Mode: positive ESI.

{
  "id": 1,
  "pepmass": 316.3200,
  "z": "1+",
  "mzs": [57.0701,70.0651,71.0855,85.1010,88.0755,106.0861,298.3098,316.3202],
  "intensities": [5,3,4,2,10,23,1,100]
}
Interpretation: Ion formula C19H42NO2+; adduct and structure open. It comes off at 6.1 min.
Assigned peaks: 57.0701 = C4H9+; 71.0855 = C5H11+; 85.1010 = C6H13+; 298.3098 = C19H40NO+; 316.3202 = C19H42NO2+ precursor

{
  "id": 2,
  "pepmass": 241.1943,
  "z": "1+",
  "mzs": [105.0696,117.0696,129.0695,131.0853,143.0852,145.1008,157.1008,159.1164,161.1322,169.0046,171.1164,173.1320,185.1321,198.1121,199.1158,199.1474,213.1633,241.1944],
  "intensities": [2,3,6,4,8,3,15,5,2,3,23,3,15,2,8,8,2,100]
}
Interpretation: Ion formula C18H25+; adduct and structure open. It comes off at 6.1 min.
Assigned peaks: 105.0696 = C8H9+; 117.0696 = C9H9+; 129.0695 = C10H9+; 131.0853 = C10H11+; 143.0852 = C11H11+; 145.1008 = C11H13+; 157.1008 = C12H13+; 159.1164 = C12H15+; 161.1322 = C12H17+; 171.1164 = C13H15+; 173.1320 = C13H17+; 185.1321 = C14H17+; 199.1474 = C15H19+; 213.1633 = C16H21+; 241.1944 = C18H25+ precursor

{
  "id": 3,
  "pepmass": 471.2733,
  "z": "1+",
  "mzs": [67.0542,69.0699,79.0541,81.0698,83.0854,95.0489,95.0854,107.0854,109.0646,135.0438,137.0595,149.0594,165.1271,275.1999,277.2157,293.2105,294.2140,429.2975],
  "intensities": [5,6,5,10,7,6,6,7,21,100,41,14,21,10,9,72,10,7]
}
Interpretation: Tentative composition C28H39O6+. It comes off at 6.3 min.
Assigned peaks: 67.0542 = C5H7+; 69.0699 = C5H9+; 79.0541 = C6H7+; 81.0698 = C6H9+; 83.0854 = C6H11+; 95.0489 = C6H7O+; 95.0854 = C7H11+; 107.0854 = C8H11+; 109.0646 = C7H9O+; 135.0438 = C8H7O2+; 137.0595 = C8H9O2+; 149.0594 = C9H9O2+; 165.1271 = C11H17O+; 275.1999 = C18H27O2+; 277.2157 = C18H29O2+; 293.2105 = C18H29O3+

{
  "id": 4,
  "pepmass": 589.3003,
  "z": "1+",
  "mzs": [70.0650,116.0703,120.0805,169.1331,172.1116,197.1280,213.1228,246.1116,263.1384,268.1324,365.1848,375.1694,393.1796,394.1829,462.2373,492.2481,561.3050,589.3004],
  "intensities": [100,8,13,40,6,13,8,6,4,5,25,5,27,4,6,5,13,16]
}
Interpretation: Likely formula C33H40N4O6 ([M+H]+, ion C33H41N4O6+). It comes off at 6.2 min.
Possible structures for C33H40N4O6 [M+H]+ (probability): CC(C)C1NC(=O)C2CCCN2C(=O)C(Cc2ccccc2)NC(=O)C(Cc2ccccc2)OC(=O)C2CCCN2C1=O (in silico), p=21%; something else, p=79%
Assigned peaks: 70.0650 = C4H8N+; 116.0703 = C5H10NO2+; 120.0805 = C8H10N+; 169.1331 = C9H17N2O+; 172.1116 = C12H14N+; 197.1280 = C10H17N2O2+; 213.1228 = C10H17N2O3+; 246.1116 = C14H16NO3+; 263.1384 = C14H19N2O3+; 268.1324 = C17H18NO2+; 365.1848 = C22H25N2O3+; 375.1694 = C23H23N2O3+; 393.1796 = C23H25N2O4+; 462.2373 = C27H32N3O4+; 492.2481 = C28H34N3O5+; 561.3050 = C32H41N4O5+; 589.3004 = C33H41N4O6+ precursor

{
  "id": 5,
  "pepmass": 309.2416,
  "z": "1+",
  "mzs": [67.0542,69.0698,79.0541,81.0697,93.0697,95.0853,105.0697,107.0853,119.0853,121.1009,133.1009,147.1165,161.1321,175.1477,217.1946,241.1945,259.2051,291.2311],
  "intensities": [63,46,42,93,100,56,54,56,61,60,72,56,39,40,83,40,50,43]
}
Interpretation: Level 3: related to FA 20:3, with +O -CH2 (+1.9793 Da). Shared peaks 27, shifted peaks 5. So [M+H]+ of C19H32O3. The scaffold is a hypothesis. It comes off at 6.1 min.
Assigned peaks: 67.0542 = C5H7+; 69.0698 = C5H9+; 79.0541 = C6H7+; 81.0697 = C6H9+; 93.0697 = C7H9+; 95.0853 = C7H11+; 105.0697 = C8H9+; 107.0853 = C8H11+; 119.0853 = C9H11+; 121.1009 = C9H13+; 133.1009 = C10H13+; 147.1165 = C11H15+; 175.1477 = C13H19+; 291.2311 = C19H31O2+

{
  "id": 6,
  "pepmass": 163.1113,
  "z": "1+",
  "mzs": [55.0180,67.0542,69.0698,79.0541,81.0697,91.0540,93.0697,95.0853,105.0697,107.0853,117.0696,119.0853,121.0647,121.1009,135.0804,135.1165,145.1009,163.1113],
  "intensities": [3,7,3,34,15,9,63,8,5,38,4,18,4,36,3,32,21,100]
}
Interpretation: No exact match. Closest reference: 3-(2-methylpropyl)-3a,4,5,6-tetrahydro-2-benzofuran-1(3h)-one, CC(C)CC1OC(=O)C2=CCCCC21 ([M+H-H2O]+ 177.1274), shifted by -14.0157 (-CH2). 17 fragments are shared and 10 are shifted. Ion formula C11H15O+. The scaffold is a hypothesis. It comes off at 6.1 min.
Assigned peaks: 55.0180 = C3H3O+; 67.0542 = C5H7+; 69.0698 = C5H9+; 79.0541 = C6H7+; 81.0697 = C6H9+; 91.0540 = C7H7+; 93.0697 = C7H9+; 95.0853 = C7H11+; 105.0697 = C8H9+; 107.0853 = C8H11+; 117.0696 = C9H9+; 119.0853 = C9H11+; 121.0647 = C8H9O+; 121.1009 = C9H13+; 135.0804 = C9H11O+; 135.1165 = C10H15+; 145.1009 = C11H13+; 163.1113 = C11H15O+ precursor

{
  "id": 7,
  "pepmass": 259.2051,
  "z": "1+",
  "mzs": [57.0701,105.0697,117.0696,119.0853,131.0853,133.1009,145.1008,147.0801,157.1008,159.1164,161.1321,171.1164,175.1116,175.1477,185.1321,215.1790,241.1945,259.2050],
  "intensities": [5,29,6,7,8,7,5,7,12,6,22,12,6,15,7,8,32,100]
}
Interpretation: Ion formula C18H27O+; adduct and structure open. It comes off at 6.1 min.
Assigned peaks: 57.0701 = C4H9+; 105.0697 = C8H9+; 117.0696 = C9H9+; 119.0853 = C9H11+; 131.0853 = C10H11+; 133.1009 = C10H13+; 145.1008 = C11H13+; 147.0801 = C10H11O+; 157.1008 = C12H13+; 159.1164 = C12H15+; 161.1321 = C12H17+; 171.1164 = C13H15+; 175.1116 = C12H15O+; 175.1477 = C13H19+; 185.1321 = C14H17+; 215.1790 = C16H23+; 241.1945 = C18H25+; 259.2050 = C18H27O+ precursor

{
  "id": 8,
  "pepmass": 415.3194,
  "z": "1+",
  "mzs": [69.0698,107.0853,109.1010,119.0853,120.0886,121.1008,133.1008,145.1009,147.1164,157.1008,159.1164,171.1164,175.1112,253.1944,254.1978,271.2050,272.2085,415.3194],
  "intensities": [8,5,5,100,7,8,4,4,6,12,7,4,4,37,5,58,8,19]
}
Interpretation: Tentative: diosgenin (C27H42O3, [M+H]+), CC1CCC2(OC1)OC1CC3C4CC=C5CC(O)CCC5(C)C4CCC3(C)C1C2C, or a close isomer. It comes off at 5.9 min.
Assigned peaks: 107.0853 = C8H11+; 109.1010 = C8H13+; 119.0853 = C9H11+; 121.1008 = C9H13+; 133.1008 = C10H13+; 145.1009 = C11H13+; 147.1164 = C11H15+; 157.1008 = C12H13+; 159.1164 = C12H15+; 171.1164 = C13H15+; 175.1112 = C12H15O+; 253.1944 = C19H25+; 271.2050 = C19H27O+; 415.3194 = C27H43O3+ precursor

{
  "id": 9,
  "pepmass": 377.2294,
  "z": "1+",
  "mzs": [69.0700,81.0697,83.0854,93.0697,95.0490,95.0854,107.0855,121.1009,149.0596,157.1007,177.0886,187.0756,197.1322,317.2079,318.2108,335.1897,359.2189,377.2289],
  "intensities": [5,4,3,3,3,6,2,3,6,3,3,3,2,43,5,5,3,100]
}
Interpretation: Likely formula C20H34O5 ([M+Na]+, ion C20H34NaO5+). It comes off at 6.3 min.
Assigned peaks: 69.0700 = C5H9+; 81.0697 = C6H9+; 83.0854 = C6H11+; 93.0697 = C7H9+; 95.0490 = C6H7O+; 95.0854 = C7H11+; 107.0855 = C8H11+; 121.1009 = C9H13+; 149.0596 = C9H9O2+; 157.1007 = C12H13+; 177.0886 = C9H14NaO2+; 187.0756 = C12H11O2+; 197.1322 = C15H17+; 317.2079 = C18H30NaO3+; 359.2189 = C20H32NaO4+; 377.2289 = C20H34NaO5+ precursor

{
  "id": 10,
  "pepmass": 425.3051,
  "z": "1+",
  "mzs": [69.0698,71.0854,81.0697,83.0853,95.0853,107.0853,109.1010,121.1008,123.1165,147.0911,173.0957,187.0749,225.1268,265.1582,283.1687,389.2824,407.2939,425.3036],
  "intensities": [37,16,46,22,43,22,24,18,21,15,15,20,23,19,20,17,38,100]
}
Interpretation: Ion formula C28H41O3+; adduct and structure open. It comes off at 6.2 min.
Assigned peaks: 69.0698 = C5H9+; 71.0854 = C5H11+; 81.0697 = C6H9+; 83.0853 = C6H11+; 95.0853 = C7H11+; 107.0853 = C8H11+; 109.1010 = C8H13+; 121.1008 = C9H13+; 123.1165 = C9H15+; 173.0957 = C12H13O+; 187.0749 = C12H11O2+; 225.1268 = C16H17O+; 265.1582 = C19H21O+; 283.1687 = C19H23O2+; 389.2824 = C28H37O+; 407.2939 = C28H39O2+; 425.3036 = C28H41O3+ precursor

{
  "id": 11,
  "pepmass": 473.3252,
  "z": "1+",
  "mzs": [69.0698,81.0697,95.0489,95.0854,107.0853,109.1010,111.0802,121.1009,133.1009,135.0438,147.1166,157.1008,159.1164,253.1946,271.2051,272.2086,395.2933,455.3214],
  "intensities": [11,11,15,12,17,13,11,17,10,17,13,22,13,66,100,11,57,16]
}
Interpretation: Likely formula C29H44O5 ([M+H]+, ion C29H45O5+). It comes off at 6.2 min.
Assigned peaks: 69.0698 = C5H9+; 81.0697 = C6H9+; 95.0489 = C6H7O+; 95.0854 = C7H11+; 107.0853 = C8H11+; 109.1010 = C8H13+; 111.0802 = C7H11O+; 121.1009 = C9H13+; 133.1009 = C10H13+; 135.0438 = C8H7O2+; 147.1166 = C11H15+; 157.1008 = C12H13+; 159.1164 = C12H15+; 253.1946 = C19H25+; 271.2051 = C19H27O+; 395.2933 = C27H39O2+

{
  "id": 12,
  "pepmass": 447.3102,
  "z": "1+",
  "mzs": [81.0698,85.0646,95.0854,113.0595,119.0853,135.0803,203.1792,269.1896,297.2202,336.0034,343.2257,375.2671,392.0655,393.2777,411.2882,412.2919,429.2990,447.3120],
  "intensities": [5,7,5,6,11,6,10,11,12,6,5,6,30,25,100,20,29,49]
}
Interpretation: Ion formula C27H43O5+; adduct and structure open. It comes off at 6.0 min.
Assigned peaks: 81.0698 = C6H9+; 85.0646 = C5H9O+; 95.0854 = C7H11+; 113.0595 = C6H9O2+; 119.0853 = C9H11+; 135.0803 = C9H11O+; 203.1792 = C15H23+; 269.1896 = C19H25O+; 297.2202 = C21H29O+; 343.2257 = C22H31O3+; 375.2671 = C27H35O+; 393.2777 = C27H37O2+; 411.2882 = C27H39O3+; 429.2990 = C27H41O4+; 447.3120 = C27H43O5+ precursor

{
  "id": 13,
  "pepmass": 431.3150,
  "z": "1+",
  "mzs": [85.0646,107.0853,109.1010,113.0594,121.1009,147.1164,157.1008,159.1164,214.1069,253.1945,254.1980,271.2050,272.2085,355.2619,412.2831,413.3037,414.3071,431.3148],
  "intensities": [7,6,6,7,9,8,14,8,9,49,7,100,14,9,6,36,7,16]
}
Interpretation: Ion formula C27H43O4+; adduct and structure open. Class: Steroids and steroid derivatives. It comes off at 6.3 min.
Assigned peaks: 85.0646 = C5H9O+; 107.0853 = C8H11+; 109.1010 = C8H13+; 113.0594 = C6H9O2+; 121.1009 = C9H13+; 147.1164 = C11H15+; 157.1008 = C12H13+; 159.1164 = C12H15+; 253.1945 = C19H25+; 271.2050 = C19H27O+; 355.2619 = C24H35O2+; 413.3037 = C27H41O3+; 431.3148 = C27H43O4+ precursor

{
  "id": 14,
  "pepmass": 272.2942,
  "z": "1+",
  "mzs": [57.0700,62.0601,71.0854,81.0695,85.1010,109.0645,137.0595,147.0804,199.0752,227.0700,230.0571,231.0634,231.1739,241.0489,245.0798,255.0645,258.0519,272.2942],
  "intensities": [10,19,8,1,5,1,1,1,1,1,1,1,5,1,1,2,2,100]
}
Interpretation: Likely formula C17H37NO ([M+H]+, ion C17H38NO+). It comes off at 6.2 min.
Possible structures for C17H37NO [M+H]+ (probability): CCCCCCCCCCCCCC(C)NCCO (in silico), p=12%; 2-pentadecoxyethanamine, CCCCCCCCCCCCCCCOCCN, p=10%; something else, p=78%
Assigned peaks: 57.0700 = C4H9+; 62.0601 = C2H8NO+; 71.0854 = C5H11+; 81.0695 = C6H9+; 85.1010 = C6H13+; 272.2942 = C17H38NO+ precursor

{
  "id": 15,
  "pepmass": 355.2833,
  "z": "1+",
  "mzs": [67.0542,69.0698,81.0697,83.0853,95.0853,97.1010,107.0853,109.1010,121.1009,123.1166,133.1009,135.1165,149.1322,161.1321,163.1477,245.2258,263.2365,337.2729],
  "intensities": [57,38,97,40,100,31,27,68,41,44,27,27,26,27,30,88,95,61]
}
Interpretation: Ion formula C21H39O4+; adduct and structure open. It comes off at 6.0 min.
Assigned peaks: 67.0542 = C5H7+; 69.0698 = C5H9+; 81.0697 = C6H9+; 83.0853 = C6H11+; 95.0853 = C7H11+; 97.1010 = C7H13+; 107.0853 = C8H11+; 109.1010 = C8H13+; 121.1009 = C9H13+; 123.1166 = C9H15+; 133.1009 = C10H13+; 135.1165 = C10H15+; 149.1322 = C11H17+; 161.1321 = C12H17+; 163.1477 = C12H19+; 245.2258 = C18H29+; 263.2365 = C18H31O+; 337.2729 = C21H37O3+

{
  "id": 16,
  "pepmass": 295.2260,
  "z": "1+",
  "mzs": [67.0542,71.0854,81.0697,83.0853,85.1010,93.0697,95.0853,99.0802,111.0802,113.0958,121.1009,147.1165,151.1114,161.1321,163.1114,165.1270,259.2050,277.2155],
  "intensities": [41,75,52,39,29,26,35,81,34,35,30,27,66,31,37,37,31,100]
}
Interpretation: Ion formula C18H31O3+; adduct and structure open. It comes off at 6.1 min.
Assigned peaks: 67.0542 = C5H7+; 71.0854 = C5H11+; 81.0697 = C6H9+; 83.0853 = C6H11+; 85.1010 = C6H13+; 93.0697 = C7H9+; 95.0853 = C7H11+; 99.0802 = C6H11O+; 111.0802 = C7H11O+; 113.0958 = C7H13O+; 121.1009 = C9H13+; 147.1165 = C11H15+; 151.1114 = C10H15O+; 161.1321 = C12H17+; 163.1114 = C11H15O+; 165.1270 = C11H17O+; 259.2050 = C18H27O+; 277.2155 = C18H29O2+

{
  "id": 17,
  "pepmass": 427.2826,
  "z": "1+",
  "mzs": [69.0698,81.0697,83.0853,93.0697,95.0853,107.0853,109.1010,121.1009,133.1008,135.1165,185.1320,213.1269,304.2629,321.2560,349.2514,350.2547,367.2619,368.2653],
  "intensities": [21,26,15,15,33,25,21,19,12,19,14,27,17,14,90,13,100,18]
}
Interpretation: Ion formula C27H39O4+; adduct and structure open. It comes off at 6.4 min.
Assigned peaks: 69.0698 = C5H9+; 81.0697 = C6H9+; 83.0853 = C6H11+; 93.0697 = C7H9+; 95.0853 = C7H11+; 107.0853 = C8H11+; 109.1010 = C8H13+; 121.1009 = C9H13+; 133.1008 = C10H13+; 135.1165 = C10H15+; 185.1320 = C14H17+; 213.1269 = C15H17O+; 321.2560 = C24H33+; 349.2514 = C25H33O+; 367.2619 = C25H35O2+

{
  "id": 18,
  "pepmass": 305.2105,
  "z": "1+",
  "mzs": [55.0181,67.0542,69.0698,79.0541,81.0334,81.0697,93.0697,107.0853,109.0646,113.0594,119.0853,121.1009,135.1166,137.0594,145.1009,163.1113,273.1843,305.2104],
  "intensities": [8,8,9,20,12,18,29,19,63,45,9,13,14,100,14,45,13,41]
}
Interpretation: Ion formula C19H29O3+; adduct and structure open. It comes off at 6.2 min.
Assigned peaks: 55.0181 = C3H3O+; 67.0542 = C5H7+; 69.0698 = C5H9+; 79.0541 = C6H7+; 81.0334 = C5H5O+; 81.0697 = C6H9+; 93.0697 = C7H9+; 107.0853 = C8H11+; 109.0646 = C7H9O+; 113.0594 = C6H9O2+; 119.0853 = C9H11+; 121.1009 = C9H13+; 135.1166 = C10H15+; 137.0594 = C8H9O2+; 145.1009 = C11H13+; 163.1113 = C11H15O+; 273.1843 = C18H25O2+; 305.2104 = C19H29O3+ precursor

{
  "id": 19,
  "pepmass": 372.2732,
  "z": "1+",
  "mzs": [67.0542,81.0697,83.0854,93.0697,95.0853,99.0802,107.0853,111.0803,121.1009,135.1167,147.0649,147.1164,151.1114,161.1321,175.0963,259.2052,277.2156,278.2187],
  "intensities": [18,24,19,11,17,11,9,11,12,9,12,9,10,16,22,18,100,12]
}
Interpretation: Likely formula C20H34O5 ([M+NH4]+, ion C20H38NO5+). It comes off at 6.0 min.
Assigned peaks: 67.0542 = C5H7+; 81.0697 = C6H9+; 83.0854 = C6H11+; 93.0697 = C7H9+; 95.0853 = C7H11+; 99.0802 = C6H11O+; 107.0853 = C8H11+; 111.0803 = C7H11O+; 121.1009 = C9H13+; 135.1167 = C10H15+; 147.0649 = C6H11O4+; 147.1164 = C11H15+; 151.1114 = C10H15O+; 161.1321 = C12H17+; 175.0963 = C8H15O4+; 259.2052 = C18H27O+; 277.2156 = C18H29O2+

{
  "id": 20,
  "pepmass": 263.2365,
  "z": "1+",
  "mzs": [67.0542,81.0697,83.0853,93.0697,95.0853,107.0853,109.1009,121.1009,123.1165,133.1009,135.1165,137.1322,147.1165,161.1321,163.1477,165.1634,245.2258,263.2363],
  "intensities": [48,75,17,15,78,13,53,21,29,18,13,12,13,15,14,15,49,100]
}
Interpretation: Ion formula C18H31O+; adduct and structure open. Class: Fatty Acyls. It comes off at 6.0 min.
Assigned peaks: 67.0542 = C5H7+; 81.0697 = C6H9+; 83.0853 = C6H11+; 93.0697 = C7H9+; 95.0853 = C7H11+; 107.0853 = C8H11+; 109.1009 = C8H13+; 121.1009 = C9H13+; 123.1165 = C9H15+; 133.1009 = C10H13+; 135.1165 = C10H15+; 137.1322 = C10H17+; 147.1165 = C11H15+; 161.1321 = C12H17+; 163.1477 = C12H19+; 165.1634 = C12H21+; 245.2258 = C18H29+; 263.2363 = C18H31O+ precursor

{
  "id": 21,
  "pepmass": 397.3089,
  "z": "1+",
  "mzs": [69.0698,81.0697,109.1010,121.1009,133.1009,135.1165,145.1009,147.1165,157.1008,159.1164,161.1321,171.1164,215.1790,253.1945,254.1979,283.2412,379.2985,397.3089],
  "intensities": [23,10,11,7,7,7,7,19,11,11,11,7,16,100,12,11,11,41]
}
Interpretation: Ion formula C27H41O2+; adduct and structure open. It comes off at 6.1 min.
Assigned peaks: 69.0698 = C5H9+; 81.0697 = C6H9+; 109.1010 = C8H13+; 121.1009 = C9H13+; 133.1009 = C10H13+; 135.1165 = C10H15+; 145.1009 = C11H13+; 147.1165 = C11H15+; 157.1008 = C12H13+; 159.1164 = C12H15+; 161.1321 = C12H17+; 171.1164 = C13H15+; 215.1790 = C16H23+; 253.1945 = C19H25+; 283.2412 = C21H31+; 379.2985 = C27H39O+; 397.3089 = C27H41O2+ precursor

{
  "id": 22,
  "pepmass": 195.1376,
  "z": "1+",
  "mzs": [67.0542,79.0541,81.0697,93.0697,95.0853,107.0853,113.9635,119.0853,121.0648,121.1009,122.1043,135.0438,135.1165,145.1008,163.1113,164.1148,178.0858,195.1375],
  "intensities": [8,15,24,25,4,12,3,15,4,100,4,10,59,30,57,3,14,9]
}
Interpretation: Ion formula C12H19O2+; adduct and structure open. It comes off at 6.1 min.
Assigned peaks: 67.0542 = C5H7+; 79.0541 = C6H7+; 81.0697 = C6H9+; 93.0697 = C7H9+; 107.0853 = C8H11+; 119.0853 = C9H11+; 121.0648 = C8H9O+; 121.1009 = C9H13+; 135.1165 = C10H15+; 145.1008 = C11H13+; 163.1113 = C11H15O+; 195.1375 = C12H19O2+ precursor

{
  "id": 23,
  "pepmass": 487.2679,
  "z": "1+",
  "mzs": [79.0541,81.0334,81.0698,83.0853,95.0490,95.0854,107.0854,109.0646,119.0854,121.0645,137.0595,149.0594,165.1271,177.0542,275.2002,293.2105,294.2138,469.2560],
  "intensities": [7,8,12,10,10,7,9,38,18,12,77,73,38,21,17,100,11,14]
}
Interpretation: Ion formula C28H39O7+; adduct and structure open. It comes off at 6.3 min.
Assigned peaks: 79.0541 = C6H7+; 81.0334 = C5H5O+; 81.0698 = C6H9+; 83.0853 = C6H11+; 95.0490 = C6H7O+; 95.0854 = C7H11+; 107.0854 = C8H11+; 109.0646 = C7H9O+; 119.0854 = C9H11+; 121.0645 = C8H9O+; 137.0595 = C8H9O2+; 149.0594 = C9H9O2+; 165.1271 = C11H17O+; 177.0542 = C10H9O3+; 275.2002 = C18H27O2+; 293.2105 = C18H29O3+; 469.2560 = C28H37O6+

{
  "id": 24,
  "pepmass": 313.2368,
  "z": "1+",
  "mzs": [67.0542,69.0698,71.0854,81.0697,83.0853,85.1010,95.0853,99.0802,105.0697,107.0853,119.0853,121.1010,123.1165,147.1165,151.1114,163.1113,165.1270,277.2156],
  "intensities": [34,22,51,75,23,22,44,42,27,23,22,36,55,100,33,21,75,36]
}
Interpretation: Ion formula C18H33O4+; adduct and structure open. It comes off at 6.3 min.
Assigned peaks: 67.0542 = C5H7+; 69.0698 = C5H9+; 71.0854 = C5H11+; 81.0697 = C6H9+; 83.0853 = C6H11+; 85.1010 = C6H13+; 95.0853 = C7H11+; 99.0802 = C6H11O+; 105.0697 = C8H9+; 107.0853 = C8H11+; 119.0853 = C9H11+; 121.1010 = C9H13+; 123.1165 = C9H15+; 147.1165 = C11H15+; 151.1114 = C10H15O+; 163.1113 = C11H15O+; 165.1270 = C11H17O+; 277.2156 = C18H29O2+

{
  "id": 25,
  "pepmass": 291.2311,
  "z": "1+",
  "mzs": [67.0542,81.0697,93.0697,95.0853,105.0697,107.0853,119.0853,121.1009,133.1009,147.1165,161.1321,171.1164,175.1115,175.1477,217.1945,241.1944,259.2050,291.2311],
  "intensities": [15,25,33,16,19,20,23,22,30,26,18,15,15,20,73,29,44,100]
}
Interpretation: Ion formula C19H31O2+; adduct and structure open. It comes off at 6.1 min.
Assigned peaks: 67.0542 = C5H7+; 81.0697 = C6H9+; 93.0697 = C7H9+; 95.0853 = C7H11+; 105.0697 = C8H9+; 107.0853 = C8H11+; 119.0853 = C9H11+; 121.1009 = C9H13+; 133.1009 = C10H13+; 147.1165 = C11H15+; 161.1321 = C12H17+; 175.1115 = C12H15O+; 175.1477 = C13H19+; 217.1945 = C16H25+; 241.1944 = C18H25+; 259.2050 = C18H27O+; 291.2311 = C19H31O2+ precursor

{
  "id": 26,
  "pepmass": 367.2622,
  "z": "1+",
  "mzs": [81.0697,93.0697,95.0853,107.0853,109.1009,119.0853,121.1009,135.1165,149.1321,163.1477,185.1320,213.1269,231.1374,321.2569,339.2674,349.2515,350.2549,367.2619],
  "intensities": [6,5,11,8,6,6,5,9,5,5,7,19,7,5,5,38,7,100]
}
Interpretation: Ion formula C25H35O2+; adduct and structure open. It comes off at 6.3 min.
Assigned peaks: 81.0697 = C6H9+; 93.0697 = C7H9+; 95.0853 = C7H11+; 107.0853 = C8H11+; 109.1009 = C8H13+; 119.0853 = C9H11+; 121.1009 = C9H13+; 135.1165 = C10H15+; 149.1321 = C11H17+; 163.1477 = C12H19+; 185.1320 = C14H17+; 213.1269 = C15H17O+; 231.1374 = C15H19O2+; 321.2569 = C24H33+; 339.2674 = C24H35O+; 349.2515 = C25H33O+; 367.2619 = C25H35O2+ precursor

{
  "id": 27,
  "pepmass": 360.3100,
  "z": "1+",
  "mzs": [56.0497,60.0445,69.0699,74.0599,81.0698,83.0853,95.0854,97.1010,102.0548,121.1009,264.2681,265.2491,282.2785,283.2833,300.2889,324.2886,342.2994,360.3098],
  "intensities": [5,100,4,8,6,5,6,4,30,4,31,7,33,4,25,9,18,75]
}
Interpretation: Cer 20:0;O3, C20H41NO4, [M+H]+ (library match). It comes off at 6.3 min.
Assigned peaks: 56.0497 = C3H6N+; 60.0445 = C2H6NO+; 69.0699 = C5H9+; 74.0599 = C3H8NO+; 81.0698 = C6H9+; 83.0853 = C6H11+; 95.0854 = C7H11+; 97.1010 = C7H13+; 102.0548 = C4H8NO2+; 121.1009 = C9H13+; 264.2681 = C18H34N+; 282.2785 = C18H36NO+; 300.2889 = C18H38NO2+; 324.2886 = C20H38NO2+; 342.2994 = C20H40NO3+; 360.3098 = C20H42NO4+ precursor

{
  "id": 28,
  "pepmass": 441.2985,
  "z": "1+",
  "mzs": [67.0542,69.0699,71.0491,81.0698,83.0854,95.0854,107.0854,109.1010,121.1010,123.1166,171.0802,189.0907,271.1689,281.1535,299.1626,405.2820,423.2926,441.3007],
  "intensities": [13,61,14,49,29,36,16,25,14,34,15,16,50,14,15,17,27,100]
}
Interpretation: Ion formula C28H41O4+; adduct and structure open. It comes off at 6.0 min.
Assigned peaks: 67.0542 = C5H7+; 69.0699 = C5H9+; 71.0491 = C4H7O+; 81.0698 = C6H9+; 83.0854 = C6H11+; 95.0854 = C7H11+; 107.0854 = C8H11+; 109.1010 = C8H13+; 121.1010 = C9H13+; 123.1166 = C9H15+; 171.0802 = C12H11O+; 189.0907 = C12H13O2+; 271.1689 = C18H23O2+; 281.1535 = C19H21O2+; 299.1626 = C19H23O3+; 441.3007 = C28H41O4+ precursor

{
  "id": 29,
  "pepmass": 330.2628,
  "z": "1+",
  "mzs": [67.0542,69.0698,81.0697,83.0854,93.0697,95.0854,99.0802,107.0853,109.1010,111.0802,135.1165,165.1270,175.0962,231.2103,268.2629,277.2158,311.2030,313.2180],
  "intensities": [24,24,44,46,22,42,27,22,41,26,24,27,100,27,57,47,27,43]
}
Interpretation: Ion formula C18H36NO4+; adduct and structure open. It comes off at 5.9 min.
Assigned peaks: 67.0542 = C5H7+; 69.0698 = C5H9+; 81.0697 = C6H9+; 83.0854 = C6H11+; 93.0697 = C7H9+; 95.0854 = C7H11+; 99.0802 = C6H11O+; 107.0853 = C8H11+; 109.1010 = C8H13+; 111.0802 = C7H11O+; 135.1165 = C10H15+; 165.1270 = C11H17O+; 175.0962 = C8H15O4+; 231.2103 = C17H27+; 268.2629 = C17H34NO+; 277.2158 = C18H29O2+

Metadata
Sample origin: Alternaria
Instrument: Q Exactive
Method: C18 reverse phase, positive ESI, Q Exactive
Extract: ethyl acetate
Time: 3 weeks
Material: fungal culture extract
Study: Chemical and Genetic Fungal Diversity
MassIVE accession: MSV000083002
